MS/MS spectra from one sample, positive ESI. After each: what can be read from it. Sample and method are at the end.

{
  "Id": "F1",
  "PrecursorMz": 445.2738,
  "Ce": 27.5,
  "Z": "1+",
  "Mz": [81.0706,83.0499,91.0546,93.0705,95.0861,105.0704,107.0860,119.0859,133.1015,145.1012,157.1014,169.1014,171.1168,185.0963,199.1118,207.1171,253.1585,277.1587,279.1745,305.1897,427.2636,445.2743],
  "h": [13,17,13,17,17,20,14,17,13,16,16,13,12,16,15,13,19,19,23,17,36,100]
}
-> Best ion formula, uncertain: C30H37O3+. Confidence 0.84.
Peaks: 445.2743 C30H37O3+ (precursor); 427.2636 C30H35O2+ (loss of H2O); 305.1897 C22H25O+ (loss of C8H12O2); 279.1745 C20H23O+ (loss of C10H14O2); 277.1587 C20H21O+ (loss of C10H16O2); 253.1585 C18H21O+ (loss of C12H16O2); 207.1171 C16H15+; 199.1118 C14H15O+; 185.0963 C13H13O+; 171.1168 C13H15+; 169.1014 C13H13+; 157.1014 C12H13+; 145.1012 C11H13+; 133.1015 C10H13+; 119.0859 C9H11+; 107.0860 C8H11+; 105.0704 C8H9+; 95.0861 C7H11+; 93.0705 C7H9+; 91.0546 C7H7+; 83.0499 C5H7O+; 81.0706 C6H9+

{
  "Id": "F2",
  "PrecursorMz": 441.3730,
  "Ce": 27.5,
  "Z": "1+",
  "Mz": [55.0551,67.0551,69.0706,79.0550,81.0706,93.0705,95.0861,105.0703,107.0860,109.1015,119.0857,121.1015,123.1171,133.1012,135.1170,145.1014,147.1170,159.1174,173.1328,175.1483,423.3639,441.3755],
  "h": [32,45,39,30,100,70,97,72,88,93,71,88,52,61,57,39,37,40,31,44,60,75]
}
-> Composition C30H49O2+; not identified further. Likely class: Prenol lipids. Confidence 1.00.
Peaks: 441.3755 C30H49O2+ (precursor); 423.3639 C30H47O+ (loss of H2O); 175.1483 C13H19+; 173.1328 C13H17+; 159.1174 C12H15+; 147.1170 C11H15+; 145.1014 C11H13+; 135.1170 C10H15+; 133.1012 C10H13+; 123.1171 C9H15+; 121.1015 C9H13+; 119.0857 C9H11+; 109.1015 C8H13+; 107.0860 C8H11+; 105.0703 C8H9+; 95.0861 C7H11+; 93.0705 C7H9+; 81.0706 C6H9+; 79.0550 C6H7+; 69.0706 C5H9+; 67.0551 C5H7+; 55.0551 C4H7+
Possible structures for C30H48O2 [M+H]+ (probability): 0.08 allobetulone, CC1(C)CCC23CCC4(C)C(CCC5C6(C)CCC(=O)C(C)(C)C6CCC54C)C2C1OC3; 0.04 Betulinaldehyde, C=C(C)C1CCC2(C=O)CCC3(C)C(CCC4C5(C)CCC(O)C(C)(C)C5CCC43C)C12; 0.04 CC1(C)CCC23CCC4(C)C(CCC5C6(C)C(=O)CCC(C)(C)C6CCC54C)C2C1OC3; 0.03 C=C(C=O)C1CCC2(C)CCC3(C)C(CCC4C5(C)CCC(O)C(C)(C)C5CCC43C)C12; 0.81 none of these

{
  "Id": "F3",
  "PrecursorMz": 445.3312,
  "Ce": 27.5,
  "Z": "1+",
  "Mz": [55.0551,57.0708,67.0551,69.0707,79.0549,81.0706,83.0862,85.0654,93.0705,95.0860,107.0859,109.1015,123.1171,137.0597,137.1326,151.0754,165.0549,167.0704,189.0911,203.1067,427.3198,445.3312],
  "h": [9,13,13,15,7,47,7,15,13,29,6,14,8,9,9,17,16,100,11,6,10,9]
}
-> Composition C28H45O4+; not identified further. Confidence 0.92.
Peaks: 445.3312 C28H45O4+ (precursor); 203.1067 C13H15O2+; 189.0911 C12H13O2+; 167.0704 C9H11O3+; 165.0549 C9H9O3+; 151.0754 C9H11O2+; 137.1326 C10H17+; 137.0597 C8H9O2+; 123.1171 C9H15+; 109.1015 C8H13+; 107.0859 C8H11+; 95.0860 C7H11+; 93.0705 C7H9+; 85.0654 C5H9O+; 83.0862 C6H11+; 81.0706 C6H9+; 79.0549 C6H7+; 69.0707 C5H9+; 67.0551 C5H7+; 57.0708 C4H9+; 55.0551 C4H7+

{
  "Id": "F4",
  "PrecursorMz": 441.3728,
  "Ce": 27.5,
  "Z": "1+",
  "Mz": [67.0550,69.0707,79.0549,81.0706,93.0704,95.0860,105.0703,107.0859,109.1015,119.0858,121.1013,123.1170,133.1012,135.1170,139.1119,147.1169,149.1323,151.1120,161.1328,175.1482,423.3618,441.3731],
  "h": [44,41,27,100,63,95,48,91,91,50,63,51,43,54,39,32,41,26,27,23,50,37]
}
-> Composition C30H49O2+; not identified further. Likely class: Prenol lipids. Confidence 1.00.
Peaks: 441.3731 C30H49O2+ (precursor); 423.3618 C30H47O+ (loss of H2O); 175.1482 C13H19+; 161.1328 C12H17+; 151.1120 C10H15O+; 149.1323 C11H17+; 147.1169 C11H15+; 139.1119 C9H15O+; 135.1170 C10H15+; 133.1012 C10H13+; 123.1170 C9H15+; 121.1013 C9H13+; 119.0858 C9H11+; 109.1015 C8H13+; 107.0859 C8H11+; 105.0703 C8H9+; 95.0860 C7H11+; 93.0704 C7H9+; 81.0706 C6H9+; 79.0549 C6H7+; 69.0707 C5H9+; 67.0550 C5H7+
Possible structures for C30H48O2 [M+H]+ (probability): 0.08 allobetulone, CC1(C)CCC23CCC4(C)C(CCC5C6(C)CCC(=O)C(C)(C)C6CCC54C)C2C1OC3; 0.04 Betulinaldehyde, C=C(C)C1CCC2(C=O)CCC3(C)C(CCC4C5(C)CCC(O)C(C)(C)C5CCC43C)C12; 0.04 CC1(C)CCC23CCC4(C)C(CCC5C6(C)C(=O)CCC(C)(C)C6CCC54C)C2C1OC3; 0.03 C=C(C=O)C1CCC2(C)CCC3(C)C(CCC4C5(C)CCC(O)C(C)(C)C5CCC43C)C12; 0.81 none of these

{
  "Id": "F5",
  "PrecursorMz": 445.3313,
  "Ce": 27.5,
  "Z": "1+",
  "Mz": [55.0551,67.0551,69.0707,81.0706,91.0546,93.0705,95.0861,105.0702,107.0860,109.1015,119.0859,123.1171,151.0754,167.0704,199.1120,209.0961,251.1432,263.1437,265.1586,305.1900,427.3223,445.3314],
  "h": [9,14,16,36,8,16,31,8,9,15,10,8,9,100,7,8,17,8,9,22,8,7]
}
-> Composition C28H45O4+; not identified further. Confidence 0.95.
Peaks: 445.3314 C28H45O4+ (precursor); 427.3223 C28H43O3+ (loss of H2O); 209.0961 C15H13O+; 199.1120 C14H15O+; 167.0704 C9H11O3+; 151.0754 C9H11O2+; 123.1171 C9H15+; 119.0859 C9H11+; 109.1015 C8H13+; 107.0860 C8H11+; 105.0702 C8H9+; 95.0861 C7H11+; 93.0705 C7H9+; 91.0546 C7H7+; 81.0706 C6H9+; 69.0707 C5H9+; 67.0551 C5H7+; 55.0551 C4H7+

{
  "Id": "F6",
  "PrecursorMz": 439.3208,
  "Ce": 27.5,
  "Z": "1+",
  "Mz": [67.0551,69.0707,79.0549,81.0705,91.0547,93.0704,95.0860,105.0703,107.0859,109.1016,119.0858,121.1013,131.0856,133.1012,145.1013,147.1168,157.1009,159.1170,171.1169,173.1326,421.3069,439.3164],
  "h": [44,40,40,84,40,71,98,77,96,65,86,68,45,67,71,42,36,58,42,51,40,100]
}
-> Level 3: related to the [M+H-H2O]+ ion of enoxolone, CC1(C(=O)O)CCC2(C)CCC3(C)C(=CC(=O)C4C5(C)CCC(O)C(C)(C)C5CCC43C)C2C1, with -CH2 (-14.0157 Da). That gives C29H43O3+. The scaffold is a hypothesis.
Peaks: 439.3164 C29H43O3+ (precursor); 173.1326 C13H17+; 171.1169 C13H15+; 159.1170 C12H15+; 157.1009 C12H13+; 147.1168 C11H15+; 145.1013 C11H13+; 133.1012 C10H13+; 131.0856 C10H11+; 121.1013 C9H13+; 119.0858 C9H11+; 109.1016 C8H13+; 107.0859 C8H11+; 105.0703 C8H9+; 95.0860 C7H11+; 93.0704 C7H9+; 91.0547 C7H7+; 81.0705 C6H9+; 79.0549 C6H7+; 69.0707 C5H9+; 67.0551 C5H7+

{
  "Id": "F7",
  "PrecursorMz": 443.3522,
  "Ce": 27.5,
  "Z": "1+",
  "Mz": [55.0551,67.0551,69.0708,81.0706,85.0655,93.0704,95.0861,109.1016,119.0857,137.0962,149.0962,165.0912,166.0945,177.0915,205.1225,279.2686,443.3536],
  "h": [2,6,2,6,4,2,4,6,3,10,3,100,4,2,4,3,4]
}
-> Composition C29H47O3+; not identified further. Confidence 1.00.
Peaks: 443.3536 C29H47O3+ (precursor); 165.0912 C10H13O2+; 137.0962 C9H13O+; 109.1016 C8H13+; 95.0861 C7H11+; 81.0706 C6H9+; 67.0551 C5H7+

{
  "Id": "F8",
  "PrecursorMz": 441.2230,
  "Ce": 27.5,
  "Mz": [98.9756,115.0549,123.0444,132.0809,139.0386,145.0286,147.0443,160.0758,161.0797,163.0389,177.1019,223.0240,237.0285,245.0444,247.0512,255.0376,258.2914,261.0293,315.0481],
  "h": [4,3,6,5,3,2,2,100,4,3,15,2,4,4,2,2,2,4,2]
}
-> No confident match or formula.

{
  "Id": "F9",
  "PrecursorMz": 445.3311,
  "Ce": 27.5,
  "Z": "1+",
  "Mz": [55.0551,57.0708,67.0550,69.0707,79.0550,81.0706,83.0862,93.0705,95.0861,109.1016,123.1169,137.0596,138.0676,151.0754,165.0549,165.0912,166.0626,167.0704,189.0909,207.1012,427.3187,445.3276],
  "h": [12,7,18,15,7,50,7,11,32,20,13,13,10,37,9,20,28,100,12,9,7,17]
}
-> Composition C28H45O4+; not identified further. Confidence 0.92.
Peaks: 445.3276 C28H45O4+ (precursor); 207.1012 C12H15O3+; 189.0909 C12H13O2+; 167.0704 C9H11O3+; 166.0626 C9H10O3+•; 165.0912 C10H13O2+; 165.0549 C9H9O3+; 151.0754 C9H11O2+; 137.0596 C8H9O2+; 123.1169 C9H15+; 109.1016 C8H13+; 95.0861 C7H11+; 93.0705 C7H9+; 83.0862 C6H11+; 81.0706 C6H9+; 79.0550 C6H7+; 69.0707 C5H9+; 67.0550 C5H7+; 57.0708 C4H9+; 55.0551 C4H7+

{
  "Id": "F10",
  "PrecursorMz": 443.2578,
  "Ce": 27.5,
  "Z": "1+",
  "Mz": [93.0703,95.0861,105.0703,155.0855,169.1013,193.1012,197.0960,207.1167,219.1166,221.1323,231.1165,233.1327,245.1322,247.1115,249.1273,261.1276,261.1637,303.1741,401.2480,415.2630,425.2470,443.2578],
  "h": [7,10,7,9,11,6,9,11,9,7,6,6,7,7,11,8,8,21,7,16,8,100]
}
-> Composition C30H35O3+; not identified further. Confidence 0.93.
Peaks: 443.2578 C30H35O3+ (precursor); 425.2470 C30H33O2+ (loss of H2O); 415.2630 C29H35O2+ (loss of CO); 401.2480 C28H33O2+ (loss of C2H2O); 303.1741 C22H23O+ (loss of C8H12O2); 261.1637 C20H21+ (loss of C10H14O3); 261.1276 C19H17O+ (loss of C11H18O2); 249.1273 C18H17O+ (loss of C12H18O2); 247.1115 C18H15O+ (loss of C12H20O2); 245.1322 C19H17+ (loss of C11H18O3); 233.1327 C18H17+; 231.1165 C18H15+; 221.1323 C17H17+; 219.1166 C17H15+; 207.1167 C16H15+; 197.0960 C14H13O+; 193.1012 C15H13+; 169.1013 C13H13+; 155.0855 C12H11+; 105.0703 C8H9+; 95.0861 C7H11+; 93.0703 C7H9+

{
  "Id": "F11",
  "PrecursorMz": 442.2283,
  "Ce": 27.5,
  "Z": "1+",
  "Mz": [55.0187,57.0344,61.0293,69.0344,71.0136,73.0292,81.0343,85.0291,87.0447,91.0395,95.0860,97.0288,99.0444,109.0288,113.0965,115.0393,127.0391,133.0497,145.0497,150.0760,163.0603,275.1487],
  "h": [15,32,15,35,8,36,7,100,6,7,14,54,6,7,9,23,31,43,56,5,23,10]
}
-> C18H36NO11+; most likely C18H32O11 as [M+NH4]+. No structure assigned. Likely class: Fatty Acyls. Confidence 1.00.
Peaks: 275.1487 C13H23O6+ (loss of C5H13NO5); 163.0603 C6H11O5+; 150.0760 C5H12NO4+; 145.0497 C6H9O4+; 133.0497 C5H9O4+; 127.0391 C6H7O3+; 115.0393 C5H7O3+; 113.0965 C7H13O+; 109.0288 C6H5O2+; 99.0444 C5H7O2+; 97.0288 C5H5O2+; 95.0860 C7H11+; 91.0395 C3H7O3+; 87.0447 C4H7O2+; 85.0291 C4H5O2+; 81.0343 C5H5O+; 73.0292 C3H5O2+; 71.0136 C3H3O2+; 69.0344 C4H5O+; 61.0293 C2H5O2+; 57.0344 C3H5O+; 55.0187 C3H3O+

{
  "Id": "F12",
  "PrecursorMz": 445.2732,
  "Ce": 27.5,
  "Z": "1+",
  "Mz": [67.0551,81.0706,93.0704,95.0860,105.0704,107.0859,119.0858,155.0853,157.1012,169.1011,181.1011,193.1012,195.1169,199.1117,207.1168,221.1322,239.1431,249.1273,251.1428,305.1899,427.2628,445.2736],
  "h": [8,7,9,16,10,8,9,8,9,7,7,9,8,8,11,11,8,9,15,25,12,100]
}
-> Composition C30H37O3+; not identified further. Confidence 0.95.
Peaks: 445.2736 C30H37O3+ (precursor); 427.2628 C30H35O2+ (loss of H2O); 305.1899 C22H25O+ (loss of C8H12O2); 251.1428 C18H19O+ (loss of C12H18O2); 249.1273 C18H17O+ (loss of C12H20O2); 239.1431 C17H19O+; 221.1322 C17H17+; 207.1168 C16H15+; 199.1117 C14H15O+; 195.1169 C15H15+; 193.1012 C15H13+; 181.1011 C14H13+; 169.1011 C13H13+; 157.1012 C12H13+; 155.0853 C12H11+; 119.0858 C9H11+; 107.0859 C8H11+; 105.0704 C8H9+; 95.0860 C7H11+; 93.0704 C7H9+; 81.0706 C6H9+; 67.0551 C5H7+

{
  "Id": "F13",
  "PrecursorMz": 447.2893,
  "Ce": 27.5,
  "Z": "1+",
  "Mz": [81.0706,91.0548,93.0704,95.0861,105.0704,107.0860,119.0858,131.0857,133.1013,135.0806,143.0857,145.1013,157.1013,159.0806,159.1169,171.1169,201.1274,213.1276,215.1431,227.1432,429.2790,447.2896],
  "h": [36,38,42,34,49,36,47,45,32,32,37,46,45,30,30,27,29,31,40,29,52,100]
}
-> Best ion formula, uncertain: C30H39O3+. Confidence 0.78.
Peaks: 447.2896 C30H39O3+ (precursor); 429.2790 C30H37O2+ (loss of H2O); 227.1432 C16H19O+; 215.1431 C15H19O+; 213.1276 C15H17O+; 201.1274 C14H17O+; 171.1169 C13H15+; 159.1169 C12H15+; 159.0806 C11H11O+; 157.1013 C12H13+; 145.1013 C11H13+; 143.0857 C11H11+; 135.0806 C9H11O+; 133.1013 C10H13+; 131.0857 C10H11+; 119.0858 C9H11+; 107.0860 C8H11+; 105.0704 C8H9+; 95.0861 C7H11+; 93.0704 C7H9+; 91.0548 C7H7+; 81.0706 C6H9+

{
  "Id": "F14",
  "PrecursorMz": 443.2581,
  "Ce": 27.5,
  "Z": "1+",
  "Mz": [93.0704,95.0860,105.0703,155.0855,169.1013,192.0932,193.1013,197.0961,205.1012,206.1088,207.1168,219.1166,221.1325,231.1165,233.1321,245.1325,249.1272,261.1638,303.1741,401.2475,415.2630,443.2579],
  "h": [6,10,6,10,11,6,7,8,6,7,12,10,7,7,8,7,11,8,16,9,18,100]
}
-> Composition C30H35O3+; not identified further. Confidence 0.93.
Peaks: 443.2579 C30H35O3+ (precursor); 415.2630 C29H35O2+ (loss of CO); 401.2475 C28H33O2+ (loss of C2H2O); 303.1741 C22H23O+ (loss of C8H12O2); 261.1638 C20H21+ (loss of C10H14O3); 249.1272 C18H17O+ (loss of C12H18O2); 245.1325 C19H17+ (loss of C11H18O3); 233.1321 C18H17+; 231.1165 C18H15+; 221.1325 C17H17+; 219.1166 C17H15+; 207.1168 C16H15+; 206.1088 C16H14+•; 205.1012 C16H13+; 197.0961 C14H13O+; 193.1013 C15H13+; 192.0932 C15H12+•; 169.1013 C13H13+; 155.0855 C12H11+; 105.0703 C8H9+; 95.0860 C7H11+; 93.0704 C7H9+

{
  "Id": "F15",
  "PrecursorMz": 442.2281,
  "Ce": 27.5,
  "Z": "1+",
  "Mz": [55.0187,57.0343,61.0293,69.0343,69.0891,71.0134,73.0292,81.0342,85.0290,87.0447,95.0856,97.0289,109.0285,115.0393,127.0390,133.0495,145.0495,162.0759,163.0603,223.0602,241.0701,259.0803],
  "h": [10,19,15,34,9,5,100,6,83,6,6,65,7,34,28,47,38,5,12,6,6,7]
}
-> C18H36NO11+; most likely C18H32O11 as [M+NH4]+. No structure assigned. Likely class: Fatty Acyls. Confidence 1.00.
Peaks: 241.0701 C11H13O6+; 223.0602 C11H11O5+; 163.0603 C6H11O5+; 162.0759 C6H12NO4+; 145.0495 C6H9O4+; 133.0495 C5H9O4+; 127.0390 C6H7O3+; 115.0393 C5H7O3+; 109.0285 C6H5O2+; 97.0289 C5H5O2+; 95.0856 C7H11+; 87.0447 C4H7O2+; 85.0290 C4H5O2+; 81.0342 C5H5O+; 73.0292 C3H5O2+; 71.0134 C3H3O2+; 69.0343 C4H5O+; 61.0293 C2H5O2+; 57.0343 C3H5O+; 55.0187 C3H3O+

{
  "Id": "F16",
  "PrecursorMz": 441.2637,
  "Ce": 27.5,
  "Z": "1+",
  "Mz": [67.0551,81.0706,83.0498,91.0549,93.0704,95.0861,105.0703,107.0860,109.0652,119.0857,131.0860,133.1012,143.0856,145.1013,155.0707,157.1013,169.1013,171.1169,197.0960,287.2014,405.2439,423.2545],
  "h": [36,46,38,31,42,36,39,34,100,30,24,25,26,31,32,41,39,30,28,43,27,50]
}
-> Composition C27H37O5+; not identified further. Confidence 0.95.
Peaks: 423.2545 C27H35O4+ (loss of H2O); 405.2439 C27H33O3+ (loss of 2 H2O); 287.2014 C19H27O2+ (loss of C8H10O3); 197.0960 C14H13O+; 171.1169 C13H15+; 169.1013 C13H13+; 157.1013 C12H13+; 155.0707 C8H11O3+; 145.1013 C11H13+; 143.0856 C11H11+; 133.1012 C10H13+; 131.0860 C10H11+; 119.0857 C9H11+; 109.0652 C7H9O+; 107.0860 C8H11+; 105.0703 C8H9+; 95.0861 C7H11+; 93.0704 C7H9+; 91.0549 C7H7+; 83.0498 C5H7O+; 81.0706 C6H9+; 67.0551 C5H7+

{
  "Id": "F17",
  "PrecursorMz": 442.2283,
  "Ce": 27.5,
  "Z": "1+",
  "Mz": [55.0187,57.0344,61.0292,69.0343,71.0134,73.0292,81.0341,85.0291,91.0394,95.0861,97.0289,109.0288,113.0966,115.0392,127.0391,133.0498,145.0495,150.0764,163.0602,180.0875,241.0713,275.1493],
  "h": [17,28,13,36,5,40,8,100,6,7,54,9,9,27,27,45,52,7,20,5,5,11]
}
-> C18H36NO11+; most likely C18H32O11 as [M+NH4]+. No structure assigned. Likely class: Fatty Acyls. Confidence 1.00.
Peaks: 275.1493 C13H23O6+ (loss of C5H13NO5); 241.0713 C11H13O6+; 180.0875 C6H14NO5+; 163.0602 C6H11O5+; 150.0764 C5H12NO4+; 145.0495 C6H9O4+; 133.0498 C5H9O4+; 127.0391 C6H7O3+; 115.0392 C5H7O3+; 113.0966 C7H13O+; 109.0288 C6H5O2+; 97.0289 C5H5O2+; 95.0861 C7H11+; 91.0394 C3H7O3+; 85.0291 C4H5O2+; 81.0341 C5H5O+; 73.0292 C3H5O2+; 71.0134 C3H3O2+; 69.0343 C4H5O+; 61.0292 C2H5O2+; 57.0344 C3H5O+; 55.0187 C3H3O+

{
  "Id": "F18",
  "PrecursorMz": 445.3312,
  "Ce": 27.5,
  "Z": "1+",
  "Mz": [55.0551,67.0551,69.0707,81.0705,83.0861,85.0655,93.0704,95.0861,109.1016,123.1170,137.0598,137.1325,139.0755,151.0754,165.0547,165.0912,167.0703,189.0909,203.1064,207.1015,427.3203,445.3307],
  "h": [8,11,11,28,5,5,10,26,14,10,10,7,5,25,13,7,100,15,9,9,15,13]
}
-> Composition C28H45O4+; not identified further. Likely class: Prenol lipids. Confidence 0.92.
Peaks: 445.3307 C28H45O4+ (precursor); 427.3203 C28H43O3+ (loss of H2O); 207.1015 C12H15O3+; 203.1064 C13H15O2+; 189.0909 C12H13O2+; 167.0703 C9H11O3+; 165.0912 C10H13O2+; 165.0547 C9H9O3+; 151.0754 C9H11O2+; 139.0755 C8H11O2+; 137.1325 C10H17+; 137.0598 C8H9O2+; 123.1170 C9H15+; 109.1016 C8H13+; 95.0861 C7H11+; 93.0704 C7H9+; 85.0655 C5H9O+; 83.0861 C6H11+; 81.0705 C6H9+; 69.0707 C5H9+; 67.0551 C5H7+; 55.0551 C4H7+

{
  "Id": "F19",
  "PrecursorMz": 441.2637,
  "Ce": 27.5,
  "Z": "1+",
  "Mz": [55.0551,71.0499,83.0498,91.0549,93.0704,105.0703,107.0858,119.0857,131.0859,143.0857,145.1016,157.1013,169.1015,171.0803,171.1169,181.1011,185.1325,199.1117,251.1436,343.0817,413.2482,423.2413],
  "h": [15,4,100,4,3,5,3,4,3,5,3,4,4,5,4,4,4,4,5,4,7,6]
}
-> Composition C27H37O5+; not identified further. Likely class: Prenol lipids. Confidence 0.96.
Peaks: 251.1436 C18H19O+ (loss of C9H18O4); 171.1169 C13H15+; 171.0803 C12H11O+; 169.1015 C13H13+; 157.1013 C12H13+; 143.0857 C11H11+; 119.0857 C9H11+; 105.0703 C8H9+; 83.0498 C5H7O+; 55.0551 C4H7+

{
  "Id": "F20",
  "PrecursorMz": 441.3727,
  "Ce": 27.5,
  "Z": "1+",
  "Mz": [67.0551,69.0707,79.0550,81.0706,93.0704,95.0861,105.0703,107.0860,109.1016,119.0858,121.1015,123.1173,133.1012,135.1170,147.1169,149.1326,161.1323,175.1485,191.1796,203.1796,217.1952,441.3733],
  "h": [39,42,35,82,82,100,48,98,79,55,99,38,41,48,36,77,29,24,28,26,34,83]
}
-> Composition C30H49O2+; not identified further. Confidence 1.00.
Peaks: 441.3733 C30H49O2+ (precursor); 217.1952 C16H25+; 203.1796 C15H23+; 191.1796 C14H23+; 175.1485 C13H19+; 161.1323 C12H17+; 149.1326 C11H17+; 147.1169 C11H15+; 135.1170 C10H15+; 133.1012 C10H13+; 123.1173 C9H15+; 121.1015 C9H13+; 119.0858 C9H11+; 109.1016 C8H13+; 107.0860 C8H11+; 105.0703 C8H9+; 95.0861 C7H11+; 93.0704 C7H9+; 81.0706 C6H9+; 79.0550 C6H7+; 69.0707 C5H9+; 67.0551 C5H7+

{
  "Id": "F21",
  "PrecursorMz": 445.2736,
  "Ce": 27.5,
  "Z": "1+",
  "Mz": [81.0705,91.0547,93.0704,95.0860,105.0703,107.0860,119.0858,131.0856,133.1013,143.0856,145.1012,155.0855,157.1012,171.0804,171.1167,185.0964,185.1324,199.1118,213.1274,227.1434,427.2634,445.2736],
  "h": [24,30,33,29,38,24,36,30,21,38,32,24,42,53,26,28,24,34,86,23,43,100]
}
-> Best ion formula, uncertain: C30H37O3+. Confidence 0.84.
Peaks: 445.2736 C30H37O3+ (precursor); 427.2634 C30H35O2+ (loss of H2O); 227.1434 C16H19O+; 213.1274 C15H17O+; 199.1118 C14H15O+; 185.1324 C14H17+; 185.0964 C13H13O+; 171.1167 C13H15+; 171.0804 C12H11O+; 157.1012 C12H13+; 155.0855 C12H11+; 145.1012 C11H13+; 143.0856 C11H11+; 133.1013 C10H13+; 131.0856 C10H11+; 119.0858 C9H11+; 107.0860 C8H11+; 105.0703 C8H9+; 95.0860 C7H11+; 93.0704 C7H9+; 91.0547 C7H7+; 81.0705 C6H9+

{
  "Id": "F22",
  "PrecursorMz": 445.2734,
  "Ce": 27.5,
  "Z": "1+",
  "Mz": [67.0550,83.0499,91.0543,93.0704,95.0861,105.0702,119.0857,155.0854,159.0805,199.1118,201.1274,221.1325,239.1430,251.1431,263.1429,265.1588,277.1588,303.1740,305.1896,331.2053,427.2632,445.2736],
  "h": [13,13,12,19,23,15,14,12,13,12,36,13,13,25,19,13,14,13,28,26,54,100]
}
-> Composition C30H37O3+; not identified further. Confidence 0.95.
Peaks: 445.2736 C30H37O3+ (precursor); 427.2632 C30H35O2+ (loss of H2O); 331.2053 C24H27O+ (loss of C6H10O2); 305.1896 C22H25O+ (loss of C8H12O2); 303.1740 C22H23O+ (loss of C8H14O2); 277.1588 C20H21O+ (loss of C10H16O2); 265.1588 C19H21O+ (loss of C11H16O2); 263.1429 C19H19O+ (loss of C11H18O2); 251.1431 C18H19O+ (loss of C12H18O2); 239.1430 C17H19O+; 221.1325 C17H17+; 201.1274 C14H17O+; 199.1118 C14H15O+; 159.0805 C11H11O+; 155.0854 C12H11+; 119.0857 C9H11+; 105.0702 C8H9+; 95.0861 C7H11+; 93.0704 C7H9+; 91.0543 C7H7+; 83.0499 C5H7O+; 67.0550 C5H7+

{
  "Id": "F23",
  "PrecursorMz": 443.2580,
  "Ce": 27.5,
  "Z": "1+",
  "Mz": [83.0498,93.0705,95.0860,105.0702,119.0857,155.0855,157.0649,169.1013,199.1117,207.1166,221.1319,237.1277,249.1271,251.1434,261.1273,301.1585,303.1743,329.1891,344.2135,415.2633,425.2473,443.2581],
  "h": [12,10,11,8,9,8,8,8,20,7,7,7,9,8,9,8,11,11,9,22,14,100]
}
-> Composition C30H35O3+; not identified further. Confidence 0.93.
Peaks: 443.2581 C30H35O3+ (precursor); 425.2473 C30H33O2+ (loss of H2O); 415.2633 C29H35O2+ (loss of CO); 344.2135 C25H28O+•; 303.1743 C22H23O+ (loss of C8H12O2); 301.1585 C22H21O+ (loss of C8H14O2); 261.1273 C19H17O+ (loss of C11H18O2); 251.1434 C18H19O+ (loss of C12H16O2); 249.1271 C18H17O+ (loss of C12H18O2); 237.1277 C17H17O+; 221.1319 C17H17+; 207.1166 C16H15+; 199.1117 C14H15O+; 169.1013 C13H13+; 157.0649 C11H9O+; 155.0855 C12H11+; 119.0857 C9H11+; 105.0702 C8H9+; 95.0860 C7H11+; 93.0705 C7H9+; 83.0498 C5H7O+

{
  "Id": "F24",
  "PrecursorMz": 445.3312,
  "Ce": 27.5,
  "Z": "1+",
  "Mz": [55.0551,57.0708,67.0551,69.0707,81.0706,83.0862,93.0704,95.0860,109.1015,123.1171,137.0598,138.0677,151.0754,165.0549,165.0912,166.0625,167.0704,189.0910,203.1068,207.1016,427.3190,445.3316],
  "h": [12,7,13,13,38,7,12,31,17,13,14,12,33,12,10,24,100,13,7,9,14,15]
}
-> Composition C28H45O4+; not identified further. Confidence 0.92.
Peaks: 445.3316 C28H45O4+ (precursor); 207.1016 C12H15O3+; 203.1068 C13H15O2+; 189.0910 C12H13O2+; 167.0704 C9H11O3+; 166.0625 C9H10O3+•; 165.0912 C10H13O2+; 165.0549 C9H9O3+; 151.0754 C9H11O2+; 138.0677 C8H10O2+•; 137.0598 C8H9O2+; 123.1171 C9H15+; 109.1015 C8H13+; 95.0860 C7H11+; 93.0704 C7H9+; 83.0862 C6H11+; 81.0706 C6H9+; 69.0707 C5H9+; 67.0551 C5H7+; 57.0708 C4H9+; 55.0551 C4H7+

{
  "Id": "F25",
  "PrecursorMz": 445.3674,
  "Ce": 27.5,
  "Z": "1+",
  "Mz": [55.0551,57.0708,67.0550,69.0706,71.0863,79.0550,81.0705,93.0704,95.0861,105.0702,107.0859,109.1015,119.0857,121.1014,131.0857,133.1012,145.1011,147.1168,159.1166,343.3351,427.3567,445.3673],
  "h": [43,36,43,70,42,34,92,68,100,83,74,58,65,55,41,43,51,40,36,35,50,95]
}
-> Composition C29H49O3+; not identified further. Confidence 1.00.
Peaks: 445.3673 C29H49O3+ (precursor); 427.3567 C29H47O2+ (loss of H2O); 159.1166 C12H15+; 147.1168 C11H15+; 145.1011 C11H13+; 133.1012 C10H13+; 131.0857 C10H11+; 121.1014 C9H13+; 119.0857 C9H11+; 109.1015 C8H13+; 107.0859 C8H11+; 105.0702 C8H9+; 95.0861 C7H11+; 93.0704 C7H9+; 81.0705 C6H9+; 79.0550 C6H7+; 71.0863 C5H11+; 69.0706 C5H9+; 67.0550 C5H7+; 57.0708 C4H9+; 55.0551 C4H7+

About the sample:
Organism listed for the study: Schisandra chinensis
Acquired on: Q Exactive
Project: Reference metabolome of Schisandra chinensis, several tissues, redundant spectra removed
